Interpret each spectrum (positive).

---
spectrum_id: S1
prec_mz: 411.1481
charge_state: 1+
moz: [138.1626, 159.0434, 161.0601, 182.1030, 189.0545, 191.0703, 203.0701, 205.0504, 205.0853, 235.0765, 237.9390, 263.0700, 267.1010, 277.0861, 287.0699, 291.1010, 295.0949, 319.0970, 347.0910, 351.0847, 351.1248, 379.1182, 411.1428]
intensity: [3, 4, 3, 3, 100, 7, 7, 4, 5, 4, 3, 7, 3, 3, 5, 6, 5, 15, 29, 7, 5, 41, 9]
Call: Unknown. RT = 5.0 min

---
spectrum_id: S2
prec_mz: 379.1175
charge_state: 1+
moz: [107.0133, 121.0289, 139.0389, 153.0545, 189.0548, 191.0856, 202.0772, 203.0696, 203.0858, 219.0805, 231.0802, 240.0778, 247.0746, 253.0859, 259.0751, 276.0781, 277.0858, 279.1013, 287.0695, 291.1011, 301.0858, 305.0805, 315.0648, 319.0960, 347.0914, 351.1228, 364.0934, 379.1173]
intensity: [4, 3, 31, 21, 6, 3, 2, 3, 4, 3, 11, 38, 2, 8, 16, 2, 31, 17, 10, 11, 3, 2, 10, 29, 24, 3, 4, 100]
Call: The ion is C22H19O6+. (p = 0.92). RT = 5.4 min.
Peak assignments: m/z 121.0289 C7H5O2+ | m/z 139.0389 C7H7O3+ | m/z 153.0545 C8H9O3+ | m/z 189.0548 C11H9O3+ | m/z 191.0856 C15H11+ | m/z 203.0696 C12H11O3+ | m/z 203.0858 C16H11+ | m/z 219.0805 C16H11O+ | m/z 231.0802 C17H11O+ | m/z 240.0778 C15H12O3+• | m/z 253.0859 C16H13O3+ | m/z 259.0751 C18H11O2+ | m/z 277.0858 C18H13O3+ | m/z 279.1013 C18H15O3+ | m/z 291.1011 C19H15O3+ loss of C3H4O3 | m/z 301.0858 C20H13O3+ loss of C2H6O3 | m/z 305.0805 C19H13O4+ loss of C3H6O2 | m/z 315.0648 C20H11O4+ loss of C2H8O2 | m/z 319.0960 C20H15O4+ loss of C2H4O2 | m/z 347.0914 C21H15O5+ loss of CH4O | m/z 351.1228 C21H19O5+ loss of CO | m/z 364.0934 C21H16O6+• | m/z 379.1173 precursor

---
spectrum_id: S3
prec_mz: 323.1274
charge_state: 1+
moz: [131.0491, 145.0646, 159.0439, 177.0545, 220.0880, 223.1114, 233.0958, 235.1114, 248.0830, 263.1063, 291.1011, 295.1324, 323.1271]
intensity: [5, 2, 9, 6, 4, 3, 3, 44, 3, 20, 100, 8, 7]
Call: Best ion formula, uncertain: C20H19O4+. (p = 0.70). RT = 5.2 min.
Peak assignments: m/z 131.0491 C9H7O+ | m/z 159.0439 C10H7O2+ | m/z 177.0545 C10H9O3+ | m/z 235.1114 C17H15O+ loss of C3H4O3 | m/z 263.1063 C18H15O2+ loss of C2H4O2 | m/z 291.1011 C19H15O3+ loss of CH4O | m/z 295.1324 C19H19O3+ loss of CO | m/z 323.1271 precursor

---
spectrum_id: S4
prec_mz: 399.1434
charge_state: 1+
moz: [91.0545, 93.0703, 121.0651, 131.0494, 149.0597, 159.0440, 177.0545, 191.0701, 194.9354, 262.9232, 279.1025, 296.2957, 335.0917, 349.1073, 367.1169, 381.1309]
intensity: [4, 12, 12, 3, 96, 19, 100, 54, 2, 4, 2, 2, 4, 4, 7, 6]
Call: The ion is C22H23O7+. (p = 0.92). RT = 5.6 min.
Peak assignments: m/z 91.0545 C7H7+ | m/z 93.0703 C7H9+ | m/z 121.0651 C8H9O+ | m/z 149.0597 C9H9O2+ | m/z 159.0440 C10H7O2+ | m/z 177.0545 C10H9O3+ | m/z 191.0701 C11H11O3+ | m/z 335.0917 C20H15O5+ loss of C2H8O2 | m/z 367.1169 C21H19O6+ loss of CH4O

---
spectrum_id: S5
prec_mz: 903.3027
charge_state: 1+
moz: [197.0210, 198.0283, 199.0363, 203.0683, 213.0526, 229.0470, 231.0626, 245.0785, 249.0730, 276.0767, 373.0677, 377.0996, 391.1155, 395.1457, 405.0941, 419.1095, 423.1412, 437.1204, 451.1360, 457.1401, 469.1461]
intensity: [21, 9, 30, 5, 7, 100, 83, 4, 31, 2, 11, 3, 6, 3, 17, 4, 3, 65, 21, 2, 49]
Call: No annotation. RT = 4.8 min

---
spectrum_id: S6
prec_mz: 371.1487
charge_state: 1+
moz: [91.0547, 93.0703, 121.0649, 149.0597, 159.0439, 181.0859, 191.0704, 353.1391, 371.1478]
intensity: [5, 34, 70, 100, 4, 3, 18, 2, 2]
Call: The ion is C21H23O6+. (p = 0.97). RT = 5.6 min.
Peak assignments: m/z 91.0547 C7H7+ | m/z 93.0703 C7H9+ | m/z 121.0649 C8H9O+ | m/z 149.0597 C9H9O2+ | m/z 191.0704 C11H11O3+ | m/z 371.1478 precursor

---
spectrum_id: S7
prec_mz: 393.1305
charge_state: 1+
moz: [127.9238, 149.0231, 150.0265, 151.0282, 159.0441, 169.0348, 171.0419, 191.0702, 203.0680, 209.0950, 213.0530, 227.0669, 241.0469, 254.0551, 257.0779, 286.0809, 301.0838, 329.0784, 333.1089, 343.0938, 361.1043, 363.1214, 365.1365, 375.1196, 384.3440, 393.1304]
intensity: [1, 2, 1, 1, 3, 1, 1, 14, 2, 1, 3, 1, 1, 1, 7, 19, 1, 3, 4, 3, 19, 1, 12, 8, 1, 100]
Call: C21H22NaO6+; most likely C21H22O6 as [M+Na]+. No structure assigned. (p = 0.98). RT = 5.3 min.
Peak assignments: m/z 149.0231 C8H5O3+ | m/z 159.0441 C10H7O2+ | m/z 171.0419 C9H8NaO2+ | m/z 191.0702 C11H11O3+ | m/z 203.0680 C10H12NaO3+ | m/z 213.0530 C11H10NaO3+ | m/z 241.0469 C12H10NaO4+ | m/z 257.0779 C13H14NaO4+ | m/z 286.0809 C14H15NaO5+• | m/z 301.0838 C18H14NaO3+ loss of C3H8O3 | m/z 361.1043 C20H18NaO5+ loss of CH4O | m/z 363.1214 C20H20NaO5+ loss of CH2O | m/z 365.1365 C20H22NaO5+ loss of CO | m/z 375.1196 C21H20NaO5+ loss of H2O | m/z 393.1304 precursor

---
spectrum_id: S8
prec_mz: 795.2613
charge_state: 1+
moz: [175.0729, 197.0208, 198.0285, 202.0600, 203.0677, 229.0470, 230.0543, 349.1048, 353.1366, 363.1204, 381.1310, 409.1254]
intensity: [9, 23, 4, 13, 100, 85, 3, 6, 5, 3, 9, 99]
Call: The ion is C42H44NaO14+. (p = 0.92). RT = 5.3 min.
Peak assignments: m/z 175.0729 C9H12NaO2+ | m/z 197.0208 C10H6NaO3+ | m/z 202.0600 C10H11NaO3+• | m/z 203.0677 C10H12NaO3+ | m/z 229.0470 C11H10NaO4+ | m/z 349.1048 C19H18NaO5+ | m/z 353.1366 C19H22NaO5+ | m/z 381.1310 C20H22NaO6+ | m/z 409.1254 C21H22NaO7+

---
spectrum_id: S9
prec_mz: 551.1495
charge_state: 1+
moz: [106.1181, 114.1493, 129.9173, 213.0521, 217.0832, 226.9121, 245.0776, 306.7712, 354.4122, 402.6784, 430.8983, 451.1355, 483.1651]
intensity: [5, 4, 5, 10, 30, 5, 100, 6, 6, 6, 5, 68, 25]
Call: Unknown. RT = 5.4 min

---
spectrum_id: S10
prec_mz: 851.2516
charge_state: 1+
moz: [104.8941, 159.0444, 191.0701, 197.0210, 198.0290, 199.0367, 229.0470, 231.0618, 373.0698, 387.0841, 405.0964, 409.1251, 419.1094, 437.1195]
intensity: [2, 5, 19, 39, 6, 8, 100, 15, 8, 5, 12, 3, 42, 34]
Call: The ion is C44H44NaO16+. Class: Tetralins. (p = 0.98). RT = 5.1 min.
Peak assignments: m/z 159.0444 C10H7O2+ | m/z 191.0701 C11H11O3+ | m/z 197.0210 C10H6NaO3+ | m/z 199.0367 C10H8NaO3+ | m/z 229.0470 C11H10NaO4+ | m/z 373.0698 C20H14NaO6+ | m/z 387.0841 C21H16NaO6+ | m/z 405.0964 C23H17O7+ | m/z 419.1094 C22H20NaO7+

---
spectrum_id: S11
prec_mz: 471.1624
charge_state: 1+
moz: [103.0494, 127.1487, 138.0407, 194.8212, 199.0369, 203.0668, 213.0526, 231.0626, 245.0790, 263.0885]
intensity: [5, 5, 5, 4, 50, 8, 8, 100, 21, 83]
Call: C23H28NaO9+; most likely C23H28O9 as [M+Na]+. No structure assigned. (p = 0.93). RT = 5.8 min.
Peak assignments: m/z 127.1487 C9H19+ | m/z 199.0369 C10H8NaO3+ | m/z 213.0526 C11H10NaO3+ | m/z 231.0626 C11H12NaO4+ | m/z 245.0790 C12H14NaO4+ | m/z 263.0885 C12H16NaO5+

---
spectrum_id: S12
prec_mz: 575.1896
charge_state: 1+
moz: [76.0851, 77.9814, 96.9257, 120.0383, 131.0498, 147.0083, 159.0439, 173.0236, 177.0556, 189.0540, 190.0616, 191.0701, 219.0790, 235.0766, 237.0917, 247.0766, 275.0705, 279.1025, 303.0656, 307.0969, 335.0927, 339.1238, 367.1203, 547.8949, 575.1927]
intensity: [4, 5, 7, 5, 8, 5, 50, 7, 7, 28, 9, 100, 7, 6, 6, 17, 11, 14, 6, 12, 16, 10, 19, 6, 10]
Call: No confident match or formula. RT = 5.0 min

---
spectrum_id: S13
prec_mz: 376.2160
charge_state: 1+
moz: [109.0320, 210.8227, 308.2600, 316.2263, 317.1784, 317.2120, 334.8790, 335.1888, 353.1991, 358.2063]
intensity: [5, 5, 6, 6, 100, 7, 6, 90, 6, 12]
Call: Not annotated. RT = 6.2 min

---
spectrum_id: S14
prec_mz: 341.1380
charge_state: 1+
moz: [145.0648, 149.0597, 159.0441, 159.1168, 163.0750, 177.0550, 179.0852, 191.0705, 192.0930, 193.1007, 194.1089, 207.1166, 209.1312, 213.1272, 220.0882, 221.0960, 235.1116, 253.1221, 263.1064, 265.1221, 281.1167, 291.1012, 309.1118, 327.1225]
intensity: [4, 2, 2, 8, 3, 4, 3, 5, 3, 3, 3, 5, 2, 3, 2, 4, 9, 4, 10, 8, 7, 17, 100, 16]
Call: The ion is C20H21O5+. (p = 1.00). RT = 4.9 min.
Peak assignments: m/z 159.1168 C12H15+ | m/z 177.0550 C10H9O3+ | m/z 191.0705 C11H11O3+ | m/z 207.1166 C16H15+ | m/z 235.1116 C17H15O+ | m/z 263.1064 C18H15O2+ loss of C2H6O3 | m/z 265.1221 C18H17O2+ loss of C2H4O3 | m/z 281.1167 C18H17O3+ loss of C2H4O2 | m/z 291.1012 C19H15O3+ loss of CH6O2 | m/z 309.1118 C19H17O4+ loss of CH4O | m/z 327.1225 C19H19O5+ loss of CH2

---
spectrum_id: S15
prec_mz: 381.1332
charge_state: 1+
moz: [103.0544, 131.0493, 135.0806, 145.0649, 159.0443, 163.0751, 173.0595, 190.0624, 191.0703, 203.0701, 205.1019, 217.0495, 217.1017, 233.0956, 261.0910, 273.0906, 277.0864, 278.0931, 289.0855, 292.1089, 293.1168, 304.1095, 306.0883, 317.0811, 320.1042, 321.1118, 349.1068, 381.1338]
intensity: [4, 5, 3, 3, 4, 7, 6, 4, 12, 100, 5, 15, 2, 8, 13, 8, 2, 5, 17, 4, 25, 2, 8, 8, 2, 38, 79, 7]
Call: The ion is C22H21O6+. (p = 0.99). RT = 5.7 min.
Peak assignments: m/z 131.0493 C9H7O+ | m/z 163.0751 C10H11O2+ | m/z 173.0595 C11H9O2+ | m/z 191.0703 C11H11O3+ | m/z 203.0701 C12H11O3+ | m/z 205.1019 C16H13+ | m/z 217.0495 C12H9O4+ | m/z 233.0956 C17H13O+ | m/z 261.0910 C18H13O2+ | m/z 273.0906 C19H13O2+ | m/z 289.0855 C19H13O3+ loss of C3H8O3 | m/z 293.1168 C19H17O3+ loss of C3H4O3 | m/z 317.0811 C20H13O4+ loss of C2H8O2 | m/z 321.1118 C20H17O4+ loss of C2H4O2 | m/z 349.1068 C21H17O5+ loss of CH4O | m/z 381.1338 precursor

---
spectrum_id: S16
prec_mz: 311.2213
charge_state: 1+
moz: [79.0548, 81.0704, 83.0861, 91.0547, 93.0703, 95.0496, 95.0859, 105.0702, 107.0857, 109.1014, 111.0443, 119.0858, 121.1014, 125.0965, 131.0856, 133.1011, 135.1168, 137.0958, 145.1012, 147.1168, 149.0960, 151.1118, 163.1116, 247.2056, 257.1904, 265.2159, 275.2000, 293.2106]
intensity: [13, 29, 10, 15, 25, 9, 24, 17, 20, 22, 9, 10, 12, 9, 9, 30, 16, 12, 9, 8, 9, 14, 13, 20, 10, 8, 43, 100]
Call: The ion is C18H31O4+. (p = 1.00). RT = 6.0 min.
Peak assignments: m/z 79.0548 C6H7+ | m/z 81.0704 C6H9+ | m/z 83.0861 C6H11+ | m/z 91.0547 C7H7+ | m/z 93.0703 C7H9+ | m/z 95.0496 C6H7O+ | m/z 95.0859 C7H11+ | m/z 105.0702 C8H9+ | m/z 107.0857 C8H11+ | m/z 109.1014 C8H13+ | m/z 111.0443 C6H7O2+ | m/z 119.0858 C9H11+ | m/z 121.1014 C9H13+ | m/z 125.0965 C8H13O+ | m/z 131.0856 C10H11+ | m/z 133.1011 C10H13+ | m/z 135.1168 C10H15+ | m/z 137.0958 C9H13O+ | m/z 145.1012 C11H13+ | m/z 147.1168 C11H15+ | m/z 149.0960 C10H13O+ | m/z 151.1118 C10H15O+ | m/z 163.1116 C11H15O+ | m/z 247.2056 C17H27O+ loss of CH2O2 + H2O | m/z 257.1904 C18H25O+ loss of 3 H2O | m/z 265.2159 C17H29O2+ loss of CH2O2 | m/z 275.2000 C18H27O2+ loss of 2 H2O | m/z 293.2106 C18H29O3+ loss of H2O

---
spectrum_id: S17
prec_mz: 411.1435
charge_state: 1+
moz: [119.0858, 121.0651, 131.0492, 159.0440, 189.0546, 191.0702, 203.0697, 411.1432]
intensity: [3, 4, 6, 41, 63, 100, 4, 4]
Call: The ion is C23H23O7+. Another ion of the same compound would help confirm this. (p = 0.91). RT = 5.4 min.
Peak assignments: m/z 131.0492 C9H7O+ | m/z 159.0440 C10H7O2+ | m/z 189.0546 C11H9O3+ | m/z 191.0702 C11H11O3+ | m/z 411.1432 precursor

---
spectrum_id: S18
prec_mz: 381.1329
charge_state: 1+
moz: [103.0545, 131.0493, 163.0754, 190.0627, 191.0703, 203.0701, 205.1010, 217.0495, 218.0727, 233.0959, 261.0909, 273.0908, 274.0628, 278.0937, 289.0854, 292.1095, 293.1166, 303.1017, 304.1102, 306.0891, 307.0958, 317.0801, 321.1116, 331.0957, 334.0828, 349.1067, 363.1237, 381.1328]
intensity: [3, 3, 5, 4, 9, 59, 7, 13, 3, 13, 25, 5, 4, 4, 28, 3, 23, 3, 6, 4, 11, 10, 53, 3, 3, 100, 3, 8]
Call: The ion is C22H21O6+. (p = 0.99). RT = 5.0 min.
Peak assignments: m/z 163.0754 C10H11O2+ | m/z 191.0703 C11H11O3+ | m/z 203.0701 C12H11O3+ | m/z 205.1010 C16H13+ | m/z 217.0495 C12H9O4+ | m/z 233.0959 C17H13O+ | m/z 261.0909 C18H13O2+ | m/z 273.0908 C19H13O2+ | m/z 289.0854 C19H13O3+ loss of C3H8O3 | m/z 293.1166 C19H17O3+ loss of C3H4O3 | m/z 321.1116 C20H17O4+ loss of C2H4O2 | m/z 349.1067 C21H17O5+ loss of CH4O | m/z 381.1328 precursor

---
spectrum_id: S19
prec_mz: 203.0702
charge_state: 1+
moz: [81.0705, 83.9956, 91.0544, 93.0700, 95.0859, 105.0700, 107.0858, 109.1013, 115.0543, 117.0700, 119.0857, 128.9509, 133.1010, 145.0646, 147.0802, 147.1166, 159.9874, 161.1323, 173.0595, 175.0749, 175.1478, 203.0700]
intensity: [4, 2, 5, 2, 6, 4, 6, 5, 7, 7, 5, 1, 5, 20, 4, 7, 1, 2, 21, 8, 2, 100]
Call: The ion is C12H11O3+. (p = 1.00). RT = 5.7 min.
Peak assignments: m/z 91.0544 C7H7+ | m/z 105.0700 C8H9+ loss of C4H2O3 | m/z 115.0543 C9H7+ loss of C3H4O3 | m/z 117.0700 C9H9+ loss of C3H2O3 | m/z 119.0857 C9H11+ loss of C3O3 | m/z 145.0646 C10H9O+ loss of C2H2O2 | m/z 147.0802 C10H11O+ loss of C2O2 | m/z 173.0595 C11H9O2+ loss of CH2O | m/z 175.0749 C11H11O2+ loss of CO | m/z 203.0700 precursor
Ranked candidates for C12H12O4 [M+H-H2O]+: 0.16 8-(hydroxymethyl)-7-methoxy-4-methylchromen-2-one, COc1ccc2c(C)cc(=O)oc2c1CO | 0.07 COc1ccc2c(=O)oc(C)cc2c1CO (in silico) | 0.77 other

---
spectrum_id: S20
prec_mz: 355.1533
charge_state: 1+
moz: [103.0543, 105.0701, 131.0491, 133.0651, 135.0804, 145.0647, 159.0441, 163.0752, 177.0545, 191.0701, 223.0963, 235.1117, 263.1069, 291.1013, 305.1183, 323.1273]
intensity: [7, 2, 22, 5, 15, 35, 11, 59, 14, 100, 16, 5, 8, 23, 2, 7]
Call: The ion is C21H23O5+. (p = 0.99). RT = 5.9 min.
Peak assignments: m/z 103.0543 C8H7+ | m/z 131.0491 C9H7O+ | m/z 133.0651 C9H9O+ | m/z 135.0804 C9H11O+ | m/z 145.0647 C10H9O+ | m/z 159.0441 C10H7O2+ | m/z 163.0752 C10H11O2+ | m/z 177.0545 C10H9O3+ | m/z 191.0701 C11H11O3+ | m/z 223.0963 C12H15O4+ | m/z 235.1117 C17H15O+ | m/z 263.1069 C18H15O2+ loss of C3H8O3 | m/z 291.1013 C19H15O3+ loss of C2H8O2 | m/z 323.1273 C20H19O4+ loss of CH4O

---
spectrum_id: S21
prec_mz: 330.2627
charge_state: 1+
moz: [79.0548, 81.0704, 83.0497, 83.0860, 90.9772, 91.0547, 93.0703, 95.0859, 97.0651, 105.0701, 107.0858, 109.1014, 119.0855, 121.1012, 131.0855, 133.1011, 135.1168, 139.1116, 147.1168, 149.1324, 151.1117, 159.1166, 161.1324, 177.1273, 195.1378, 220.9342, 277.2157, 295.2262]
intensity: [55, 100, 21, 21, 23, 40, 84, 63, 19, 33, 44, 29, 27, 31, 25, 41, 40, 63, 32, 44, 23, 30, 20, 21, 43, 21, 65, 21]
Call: C18H36NO4+; most likely C18H32O4 as [M+NH4]+. No structure assigned. (p = 0.94). RT = 5.4 min.
Peak assignments: m/z 79.0548 C6H7+ | m/z 81.0704 C6H9+ | m/z 83.0497 C5H7O+ | m/z 83.0860 C6H11+ | m/z 91.0547 C7H7+ | m/z 93.0703 C7H9+ | m/z 95.0859 C7H11+ | m/z 97.0651 C6H9O+ | m/z 105.0701 C8H9+ | m/z 107.0858 C8H11+ | m/z 109.1014 C8H13+ | m/z 119.0855 C9H11+ | m/z 121.1012 C9H13+ | m/z 131.0855 C10H11+ | m/z 133.1011 C10H13+ | m/z 135.1168 C10H15+ | m/z 139.1116 C9H15O+ | m/z 147.1168 C11H15+ | m/z 149.1324 C11H17+ | m/z 151.1117 C10H15O+ | m/z 159.1166 C12H15+ | m/z 161.1324 C12H17+ | m/z 177.1273 C12H17O+ | m/z 277.2157 C18H29O2+ loss of 2 H2O + NH3 | m/z 295.2262 C18H31O3+ loss of H2O + NH3

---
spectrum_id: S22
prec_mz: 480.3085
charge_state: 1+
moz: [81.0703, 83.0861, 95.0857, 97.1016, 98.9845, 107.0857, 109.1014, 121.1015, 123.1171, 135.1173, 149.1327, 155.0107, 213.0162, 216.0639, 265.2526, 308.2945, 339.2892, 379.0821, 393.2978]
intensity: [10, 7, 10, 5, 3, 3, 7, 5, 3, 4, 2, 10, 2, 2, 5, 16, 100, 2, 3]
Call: [M+H]+ of LPE 18:1, C23H46NO7P (rule-based lipid annotation). RT = 5.9 min.
Peak assignments: m/z 81.0703 C6H9+ | m/z 83.0861 C6H11+ | m/z 95.0857 C7H11+ | m/z 97.1016 C7H13+ | m/z 109.1014 C8H13+ | m/z 121.1015 C9H13+ | m/z 135.1173 C10H15+ | m/z 155.0107 C3H8O5P+ | m/z 265.2526 C18H33O+ | m/z 308.2945 C20H38NO+ | m/z 339.2892 C21H39O3+

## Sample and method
Source: Stachytarpheta cayennensis
Mass spectrometer: Q Exactive
Sample metadata: latitude and longitude as deposited: 21.59 N, 157.96 W; method: C18 reverse phase, positive mode, Q Exactive; material: plant; extract: methanol-water (4:1)
Project: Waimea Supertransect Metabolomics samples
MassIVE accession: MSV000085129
